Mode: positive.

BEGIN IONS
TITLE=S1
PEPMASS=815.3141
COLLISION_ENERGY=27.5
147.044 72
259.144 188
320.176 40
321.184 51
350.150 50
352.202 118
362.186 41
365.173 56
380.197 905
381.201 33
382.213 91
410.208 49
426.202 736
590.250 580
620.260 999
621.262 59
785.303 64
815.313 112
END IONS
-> Not annotated.

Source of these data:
Study organism: Nephrolepis auriculata
Acquired on: Q Exactive
Dataset: Reference metabolome of Nephrolepis auriculata, several tissues, redundant spectra removed
